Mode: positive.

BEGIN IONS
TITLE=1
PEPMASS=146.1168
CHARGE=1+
86.0960 100 C5H12N+ (loss of C2H4O2)
87.0629 31
86.0596 24 C4H8NO+ (loss of C3H8O)
58.0648 15 C3H8N+ (loss of C4H8O2)
146.1169 13 C7H16NO2+ precursor
62.9287 12
121.9656 7
122.9695 4
87.0569 4
END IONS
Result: Composition C7H16NO2+; not identified further. Class: Carboxylic acids and derivatives. tR 425 s. CE 35.

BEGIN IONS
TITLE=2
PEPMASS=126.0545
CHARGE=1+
126.0544 100 C6H8NO2+ precursor
81.0331 8 C5H5O+ (loss of CH3NO)
53.0383 8 C4H5+ (loss of C2H3NO2)
56.0492 7 C3H6N+ (loss of C3H2O2)
71.0124 6 C3H3O2+ (loss of C3H5N)
108.0439 6 C6H6NO+ (loss of H2O)
80.0491 5 C5H6N+ (loss of CH2O2)
84.9593 5
70.0648 4 C4H8N+ (loss of C2O2)
109.0279 3 C6H5O2+ (loss of NH3)
END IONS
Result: Ion C6H8NO2+, likely [M+H]+ of C6H7NO2; structure open. tR 413 s. CE 35.
Candidates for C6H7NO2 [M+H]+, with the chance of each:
2-methyl-4H-1,4-oxazepin-5-one, CC1=CNC(=O)C=CO1 6%
Cc1occc(=O)c1N (in silico) 4%
Cc1c(N)occc1=O (in silico) 3%
none of these 87%

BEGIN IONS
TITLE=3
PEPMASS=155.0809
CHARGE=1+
95.0599 100 C5H7N2+ (loss of C2H4O2)
137.0703 70 C7H9N2O+ (loss of H2O)
155.0808 29 C7H11N2O2+ precursor
109.0754 8 C6H9N2+ (loss of CH2O2)
73.0756 7 C3H9N2+ (loss of C4H2O2)
70.0647 6 C4H8N+ (loss of C3H3NO2)
END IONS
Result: Ion C7H11N2O2+, likely [M+H]+ of C7H10N2O2; structure open. tR 419 s. CE 35.
Candidates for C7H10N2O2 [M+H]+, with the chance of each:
3-(1-methylimidazol-4-yl)propanoic acid, Cn1cnc(CCC(=O)O)c1 23%
none of these 77%

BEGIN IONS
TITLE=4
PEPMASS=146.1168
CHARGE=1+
86.0596 100 C4H8NO+ (loss of C3H8O)
87.0630 84
146.1169 73 C7H16NO2+ precursor
110.0961 23 C7H12N+ (loss of 2 H2O)
68.0491 22 C4H6N+ (loss of C3H10O2)
86.0961 21 C5H12N+ (loss of C2H4O2)
62.9286 21
128.1064 20 C7H14NO+ (loss of H2O)
86.0792 20
53.9413 13
END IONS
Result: Composition C7H16NO2+; not identified further. tR 431 s. CE 35.

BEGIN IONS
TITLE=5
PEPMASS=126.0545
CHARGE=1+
126.0544 100 C6H8NO2+ precursor
53.0382 11 C4H5+ (loss of C2H3NO2)
71.0124 10 C3H3O2+ (loss of C3H5N)
81.0331 9 C5H5O+ (loss of CH3NO)
56.0491 8 C3H6N+ (loss of C3H2O2)
84.9592 7
80.0491 6 C5H6N+ (loss of CH2O2)
108.0438 5 C6H6NO+ (loss of H2O)
70.0647 4 C4H8N+ (loss of C2O2)
54.0335 3 C3H4N+ (loss of C3H4O2)
END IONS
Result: Ion C6H8NO2+, likely [M+H]+ of C6H7NO2; structure open. tR 420 s. CE 35.
Candidates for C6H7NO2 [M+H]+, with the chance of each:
2-methyl-4H-1,4-oxazepin-5-one, CC1=CNC(=O)C=CO1 6%
Cc1occc(=O)c1N (in silico) 4%
Cc1c(N)occc1=O (in silico) 3%
none of these 87%

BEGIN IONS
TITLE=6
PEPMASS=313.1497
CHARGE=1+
70.0647 100 C4H8N+
115.0860 71 C5H11N2O+
114.0544 34 C5H8NO2+
142.0495 19 C6H8NO3+
86.0596 18 C4H8NO+
295.1392 16 C13H19N4O4+ (loss of H2O)
181.0603 12 C8H9N2O3+
199.0708 12 C8H11N2O4+
171.0756 11 C7H11N2O3+
115.1515 7
END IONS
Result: Ion C13H21N4O5+, likely [M+H]+ of C13H20N4O5; structure open. Class: Carboxylic acids and derivatives. tR 459 s. CE 35.
Candidates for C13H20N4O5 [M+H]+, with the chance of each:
NC(=O)C1CCCN1C(=O)CNC(=O)C1CC(O)CN1C=O (in silico) 20%
none of these 80%

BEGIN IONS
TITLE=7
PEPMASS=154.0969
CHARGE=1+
95.0599 100 C5H7N2+ (loss of C2H5NO)
154.0967 25 C7H12N3O+ precursor
109.0754 22 C6H9N2+ (loss of CH3NO)
112.0863 19 C5H10N3+ (loss of C2H2O)
97.0753 16 C5H9N2+ (loss of C2H3NO)
137.0702 8 C7H9N2O+ (loss of NH3)
68.0491 8 C4H6N+ (loss of C3H6N2O)
84.9942 7
END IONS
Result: Composition C7H12N3O+; not identified further. tR 444 s. CE 35.

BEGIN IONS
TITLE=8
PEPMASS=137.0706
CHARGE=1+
137.0704 100 C7H9N2O+ precursor
95.0599 33 C5H7N2+ (loss of C2H2O)
70.0393 9
81.0440 7 C4H5N2+ (loss of C3H4O)
70.9566 6
END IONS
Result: Composition C7H9N2O+; not identified further. tR 416 s. CE 35.

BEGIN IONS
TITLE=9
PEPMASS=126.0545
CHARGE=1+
126.0544 100 C6H8NO2+ precursor
53.0382 10 C4H5+ (loss of C2H3NO2)
71.0123 9 C3H3O2+ (loss of C3H5N)
81.0330 9 C5H5O+ (loss of CH3NO)
56.0492 8 C3H6N+ (loss of C3H2O2)
108.0439 5 C6H6NO+ (loss of H2O)
80.0490 5 C5H6N+ (loss of CH2O2)
56.9645 4
84.9593 4
70.0648 3 C4H8N+ (loss of C2O2)
END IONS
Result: Ion C6H8NO2+, likely [M+H]+ of C6H7NO2; structure open. tR 417 s. CE 35.
Candidates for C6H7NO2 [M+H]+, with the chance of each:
2-methyl-4H-1,4-oxazepin-5-one, CC1=CNC(=O)C=CO1 6%
Cc1occc(=O)c1N (in silico) 4%
Cc1c(N)occc1=O (in silico) 3%
none of these 87%

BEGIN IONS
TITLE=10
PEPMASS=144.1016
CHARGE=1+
84.0803 100 C5H10N+ (loss of C2H4O2)
144.1011 31 C7H14NO2+ precursor
116.9713 18
54.0040 11
END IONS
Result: Composition C7H14NO2+; not identified further. tR 481 s. CE 35.

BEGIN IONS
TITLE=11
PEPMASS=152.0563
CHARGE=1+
152.0561 100 C5H6N5O+ precursor
110.0344 25 C4H4N3O+ (loss of CH2N2)
128.0448 14
135.0295 11 C5H3N4O+ (loss of NH3)
55.0287 5 C2H3N2+ (loss of C3H3N3O)
109.0502 5 C4H5N4+ (loss of HNCO)
82.0394 4 C3H4N3+ (loss of C2H2N2O)
134.0455 3 C5H4N5+ (loss of H2O)
80.0239 3 C3H2N3+ (loss of C2H4N2O)
107.0346 2 C4H3N4+ (loss of CH3NO)
END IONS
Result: Composition C5H6N5O+; not identified further. Class: Imidazopyrimidines. tR 456 s. CE 35.

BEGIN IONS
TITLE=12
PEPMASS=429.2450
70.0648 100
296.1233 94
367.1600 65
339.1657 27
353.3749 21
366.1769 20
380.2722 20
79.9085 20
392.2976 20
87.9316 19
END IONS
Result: Not annotated. tR 463 s. CE 35.

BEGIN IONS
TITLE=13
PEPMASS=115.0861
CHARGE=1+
115.0860 100 C5H11N2O+ precursor
56.0491 30 C3H6N+ (loss of C2H5NO)
68.0491 11 C4H6N+ (loss of CH5NO)
74.0596 6 C3H8NO+ (loss of C2H3N)
70.0647 3 C4H8N+ (loss of CH3NO)
72.0804 3 C4H10N+ (loss of HNCO)
97.0754 2 C5H9N2+ (loss of H2O)
65.9983 2
END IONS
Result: Ion C5H11N2O+, likely [M+H]+ of C5H10N2O; structure open. tR 428 s. CE 35.

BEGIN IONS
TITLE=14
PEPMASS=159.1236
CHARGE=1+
100.0751 100 C5H10NO+ (loss of CH5N3)
159.1233 31 C6H15N4O+ precursor
72.0805 31 C4H10N+ (loss of C2H5N3O)
99.0911 18 C5H11N2+ (loss of CH4N2O)
55.0540 18 C4H7+
142.0969 16 C6H12N3O+ (loss of NH3)
71.9024 14
58.0283 14 C2H4NO+
76.9540 13
69.8891 13
END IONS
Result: Ion C6H15N4O+, likely [M+H]+ of C6H14N4O; structure open. Class: Carboxylic acids and derivatives. tR 452 s. CE 35.
Candidates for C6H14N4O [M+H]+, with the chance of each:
N-[4-(diaminomethylideneamino)butyl]formamide, N=C(N)NCCCCNC=O (in silico) 16%
N=COCCCCNC(=N)N (in silico) 3%
none of these 81%

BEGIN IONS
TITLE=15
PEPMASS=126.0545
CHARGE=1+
126.0543 100 C6H8NO2+ precursor
53.0383 9 C4H5+ (loss of C2H3NO2)
71.0123 9 C3H3O2+ (loss of C3H5N)
56.0492 8 C3H6N+ (loss of C3H2O2)
81.0330 8 C5H5O+ (loss of CH3NO)
56.9645 7
84.9592 7
54.0335 5 C3H4N+ (loss of C3H4O2)
70.0646 5 C4H8N+ (loss of C2O2)
108.0438 5 C6H6NO+ (loss of H2O)
END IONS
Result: Ion C6H8NO2+, likely [M+H]+ of C6H7NO2; structure open. tR 430 s. CE 35.
Candidates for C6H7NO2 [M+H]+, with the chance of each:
2-methyl-4H-1,4-oxazepin-5-one, CC1=CNC(=O)C=CO1 6%
Cc1occc(=O)c1N (in silico) 4%
Cc1c(N)occc1=O (in silico) 3%
none of these 87%

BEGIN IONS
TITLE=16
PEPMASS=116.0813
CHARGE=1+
98.0708 100 C4H8N3+ (loss of H2O)
116.0813 86 C4H10N3O+ precursor
60.0552 19
72.0553 17
57.0332 16 C3H5O+ (loss of CH5N3)
56.0491 12 C3H6N+ (loss of CH4N2O)
70.0647 10
74.0596 6 C3H8NO+ (loss of CH2N2)
69.0444 5 C3H5N2+ (loss of CH5NO)
55.0288 5 C2H3N2+ (loss of C2H7NO)
END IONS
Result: Ion C4H10N3O+, likely [M+H]+ of C4H9N3O; structure open. tR 437 s. CE 35.
Candidates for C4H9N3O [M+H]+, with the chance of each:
2-amino-1,4,5,6-tetrahydropyrimidin-6-ol, NC1=NCCC(O)N1 34%
2-(3-oxopropyl)guanidine, NC(N)=NCCC=O 4%
none of these 62%

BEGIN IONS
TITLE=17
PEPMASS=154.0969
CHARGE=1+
137.0703 100 C7H9N2O+ (loss of NH3)
95.0599 92 C5H7N2+ (loss of C2H5NO)
109.0753 52 C6H9N2+ (loss of CH3NO)
154.0968 34 C7H12N3O+ precursor
132.0746 20
68.0635 18
63.0185 17
END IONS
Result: Ion C7H12N3O+, likely [M+H]+ of C7H11N3O; structure open. tR 451 s. CE 35.

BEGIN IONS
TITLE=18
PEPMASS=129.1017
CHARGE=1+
72.0804 100 C4H10N+ (loss of C2H3NO)
129.1016 51 C6H13N2O+ precursor
END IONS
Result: Ion C6H13N2O+, likely [M+H]+ of C6H12N2O; structure open. Class: Carboxylic acids and derivatives. tR 443 s. CE 35.
Candidates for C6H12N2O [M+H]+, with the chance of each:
2-amino-1-pyrrolidin-1-ylethanone, NCC(=O)N1CCCC1 32%
none of these 68%

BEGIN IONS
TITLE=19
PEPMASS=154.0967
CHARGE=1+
95.0599 100 C5H7N2+ (loss of C2H5NO)
137.0703 62 C7H9N2O+ (loss of NH3)
109.0754 29 C6H9N2+ (loss of CH3NO)
154.0968 23 C7H12N3O+ precursor
114.0672 9
END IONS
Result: Ion C7H12N3O+, likely [M+H]+ of C7H11N3O; structure open. tR 454 s. CE 35.

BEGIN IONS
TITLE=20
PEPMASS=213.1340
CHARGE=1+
70.0647 100 C4H8N+
112.0864 14 C5H10N3+
59.0600 10 C2H7N2+
84.0803 5 C5H10N+
153.1018 5 C8H13N2O+ (loss of CH4N2O)
86.0596 5 C4H8NO+
63.8897 4
58.0413 4
END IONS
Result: Composition C9H17N4O2+; not identified further. tR 421 s. CE 35.

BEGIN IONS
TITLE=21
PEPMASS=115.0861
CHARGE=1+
115.0860 100 C5H11N2O+ precursor
97.0755 74 C5H9N2+ (loss of H2O)
54.0335 20 C3H4N+ (loss of C2H7NO)
70.0648 14 C4H8N+ (loss of CH3NO)
72.0804 12 C4H10N+ (loss of HNCO)
56.0491 11 C3H6N+ (loss of C2H5NO)
55.0540 10 C4H7+ (loss of CH4N2O)
104.8867 6
END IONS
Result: Ion C5H11N2O+, likely [M+H]+ of C5H10N2O; structure open. tR 441 s. CE 35.

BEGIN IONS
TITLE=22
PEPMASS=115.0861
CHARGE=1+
115.0860 100 C5H11N2O+ precursor
97.0755 62 C5H9N2+ (loss of H2O)
56.0492 21 C3H6N+ (loss of C2H5NO)
54.0335 20 C3H4N+ (loss of C2H7NO)
70.0648 7 C4H8N+ (loss of CH3NO)
72.0805 7 C4H10N+ (loss of HNCO)
80.0491 6 C5H6N+ (loss of H2O + NH3)
55.0540 5 C4H7+ (loss of CH4N2O)
53.0384 5 C4H5+ (loss of CH6N2O)
52.9394 3
END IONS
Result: Ion C5H11N2O+, likely [M+H]+ of C5H10N2O; structure open. tR 444 s. CE 35.
Candidates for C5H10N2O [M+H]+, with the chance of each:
(5-methyl-4,5-dihydro-1H-imidazol-4-yl)methanol, CC1NC=NC1CO 4%
5-(hydroxyamino)pentanenitrile, N#CCCCCNO 3%
3-(2-hydroxyethylamino)propanenitrile, N#CCCNCCO 3%
none of these 90%

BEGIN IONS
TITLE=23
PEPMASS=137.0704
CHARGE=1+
137.0704 100 C7H9N2O+ precursor
95.0599 90 C5H7N2+ (loss of C2H2O)
59.0503 25
110.0599 25 C6H8NO+ (loss of HCN)
120.9597 22
END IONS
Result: Composition C7H9N2O+; not identified further. tR 422 s. CE 35.

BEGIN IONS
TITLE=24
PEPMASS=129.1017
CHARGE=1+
129.1016 100 C6H13N2O+ precursor
72.0804 98 C4H10N+ (loss of C2H3NO)
84.0803 47 C5H10N+ (loss of CH3NO)
70.0647 43 C4H8N+ (loss of C2H5NO)
96.9217 31
97.8747 27
59.0072 23
END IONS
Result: Composition C6H13N2O+; not identified further. tR 458 s. CE 35.

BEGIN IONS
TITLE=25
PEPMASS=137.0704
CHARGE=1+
137.0704 100 C7H9N2O+ precursor
95.0599 20 C5H7N2+ (loss of C2H2O)
109.0391 10 C5H5N2O+ (loss of C2H4)
109.0757 8 C6H9N2+ (loss of CO)
81.0445 8 C4H5N2+ (loss of C3H4O)
59.0474 7
124.0048 6
65.0662 5
END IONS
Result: Composition C7H9N2O+; not identified further. tR 413 s. CE 35.

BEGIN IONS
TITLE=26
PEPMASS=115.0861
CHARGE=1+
115.0860 100 C5H11N2O+ precursor
56.0491 29 C3H6N+ (loss of C2H5NO)
68.0491 14 C4H6N+ (loss of CH5NO)
74.0597 5 C3H8NO+ (loss of C2H3N)
70.0648 5 C4H8N+ (loss of CH3NO)
77.9988 2
END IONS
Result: Ion C5H11N2O+, likely [M+H]+ of C5H10N2O; structure open. tR 425 s. CE 35.

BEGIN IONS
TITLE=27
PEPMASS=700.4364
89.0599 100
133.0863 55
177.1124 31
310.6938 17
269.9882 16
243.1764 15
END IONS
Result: Unknown. tR 434 s. CE 35.

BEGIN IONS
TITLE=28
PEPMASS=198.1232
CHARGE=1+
70.0647 100 C4H8N+
127.0860 80 C6H11N2O+ (loss of C3H5NO)
198.1230 70 C9H16N3O2+ precursor
91.0537 58 C7H7+
68.0490 16 C4H6N+
86.0597 11 C4H8NO+
107.0997 10
END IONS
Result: Composition C9H16N3O2+; not identified further. tR 456 s. CE 35.

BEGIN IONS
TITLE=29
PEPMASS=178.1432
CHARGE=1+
178.1431 100 C8H20NO3+ precursor
134.1169 28 C6H16NO2+ (loss of C2H4O)
116.1064 27 C6H14NO+ (loss of C2H6O2)
72.0804 26 C4H10N+
102.0908 21 C5H12NO+ (loss of C3H8O2)
91.0538 17 C7H7+ (loss of CH13NO3)
70.0647 11 C4H8N+
119.0485 9
88.0211 7
88.0753 6 C4H10NO+ (loss of C4H10O2)
END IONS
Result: Composition C8H20NO3+; not identified further. Class: Organonitrogen compounds. tR 420 s. CE 35.

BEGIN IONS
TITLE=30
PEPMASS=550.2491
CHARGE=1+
136.0751 100 C8H10NO+
223.1070 29 C11H15N2O3+
89.0593 28 C4H9O2+
239.1019 25 C11H15N2O4+
429.2126 17
133.0852 15 C6H13O3+
251.1017 12 C12H15N2O4+
312.1540 10 C14H22N3O5+
447.2235 9
197.1279 9 C10H17N2O2+
END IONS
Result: Ion C25H36N5O9+, likely [M+H]+ of C25H35N5O9; structure open. Class: Polypeptides. tR 466 s. CE 35.

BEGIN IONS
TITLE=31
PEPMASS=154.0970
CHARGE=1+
95.0599 100 C5H7N2+ (loss of C2H5NO)
109.0756 84 C6H9N2+ (loss of CH3NO)
137.0706 77 C7H9N2O+ (loss of NH3)
154.0965 75 C7H12N3O+ precursor
97.0755 39 C5H9N2+ (loss of C2H3NO)
124.9724 36
97.1354 30
END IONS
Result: Ion C7H12N3O+, likely [M+H]+ of C7H11N3O; structure open. tR 457 s. CE 35.

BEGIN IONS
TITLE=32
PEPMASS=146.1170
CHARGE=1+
86.0960 100 C5H12N+ (loss of C2H4O2)
87.0630 21
146.1169 16 C7H16NO2+ precursor
58.0648 15 C3H8N+ (loss of C4H8O2)
86.0596 12 C4H8NO+ (loss of C3H8O)
62.9287 5
END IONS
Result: Composition C7H16NO2+; not identified further. Class: Carboxylic acids and derivatives. tR 422 s. CE 35.

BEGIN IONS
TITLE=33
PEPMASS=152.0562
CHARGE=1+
152.0560 100 C5H6N5O+ precursor
110.0344 17 C4H4N3O+ (loss of CH2N2)
128.0448 13
135.0296 9 C5H3N4O+ (loss of NH3)
55.0287 5 C2H3N2+ (loss of C3H3N3O)
102.8928 4
96.0976 4
82.0883 3
END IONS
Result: Composition C5H6N5O+; not identified further. Class: Imidazopyrimidines. tR 462 s. CE 35.

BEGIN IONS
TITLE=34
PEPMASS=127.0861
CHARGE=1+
85.0755 100 C4H9N2+ (loss of C2H2O)
81.0348 16
76.0833 15
62.9204 14
69.8791 14
END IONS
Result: Ion C6H11N2O+, likely [M+H]+ of C6H10N2O; structure open. tR 474 s. CE 35.

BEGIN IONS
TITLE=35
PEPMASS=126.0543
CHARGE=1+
126.0544 100 C6H8NO2+ precursor
53.0383 12 C4H5+ (loss of C2H3NO2)
108.0439 11 C6H6NO+ (loss of H2O)
81.0330 9 C5H5O+ (loss of CH3NO)
84.9592 8
56.9645 7
80.0490 7 C5H6N+ (loss of CH2O2)
71.0123 5 C3H3O2+ (loss of C3H5N)
97.0756 5
56.0492 4 C3H6N+ (loss of C3H2O2)
END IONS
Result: Composition C6H8NO2+; not identified further. tR 439 s. CE 35.

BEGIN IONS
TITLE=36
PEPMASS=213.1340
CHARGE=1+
70.0648 100 C4H8N+
112.0864 21 C5H10N3+
59.0601 8 C2H7N2+
END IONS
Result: Composition C9H17N4O2+; not identified further. tR 418 s. CE 35.

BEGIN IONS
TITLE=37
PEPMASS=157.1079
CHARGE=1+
70.0647 100 C4H8N+ (loss of C2H5N3O)
157.1078 81 C6H13N4O+ precursor
112.0864 78 C5H10N3+ (loss of CH3NO)
97.0755 39 C5H9N2+ (loss of CH4N2O)
114.1020 29 C5H12N3+ (loss of HNCO)
85.0757 21 C4H9N2+ (loss of C2H4N2O)
140.0811 17 C6H10N3O+ (loss of NH3)
98.0594 13 C5H8NO+ (loss of CH5N3)
89.8952 12
62.9426 12
END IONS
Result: Composition C6H13N4O+; not identified further. Class: Carboxylic acids and derivatives. tR 459 s. CE 35.
Candidates, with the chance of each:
Arginine, NC(N)=NCCCC(N)C(=O)O as [M+H-H2O]+ 30%
1-carbamimidoylpyrrolidine-2-carboxamide, N=C(N)N1CCCC1C(N)=O as [M+H]+ 7%
3-amino-2-oxopiperidine-1-carboximidamide, N=C(N)N1CCCC(N)C1=O as [M+H]+ 6%
2-amino-4-(3-aminopropyl)-1,4-dihydroimidazol-5-one, NCCCC1N=C(N)NC1=O as [M+H]+ 5%
none of these 52%

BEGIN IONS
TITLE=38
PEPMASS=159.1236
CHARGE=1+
100.0751 100 C5H10NO+ (loss of CH5N3)
57.0695 24 C4H9+
159.1233 12 C6H15N4O+ precursor
60.0553 7
99.0911 4 C5H11N2+ (loss of CH4N2O)
56.0492 4 C3H6N+
58.0647 4 C3H8N+
END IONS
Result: Ion C6H15N4O+, likely [M+H]+ of C6H14N4O; structure open. tR 480 s. CE 35.

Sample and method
Sample origin: Homo sapiens
MS platform: Obitrap ID-X Tribrid
Method: HILIC, positive ESI, metabolomics
Material: tibial bone
Decomposition stage: Skeletonised
Clinical group: deceased body donor
Time: 219 days post-mortem
Study: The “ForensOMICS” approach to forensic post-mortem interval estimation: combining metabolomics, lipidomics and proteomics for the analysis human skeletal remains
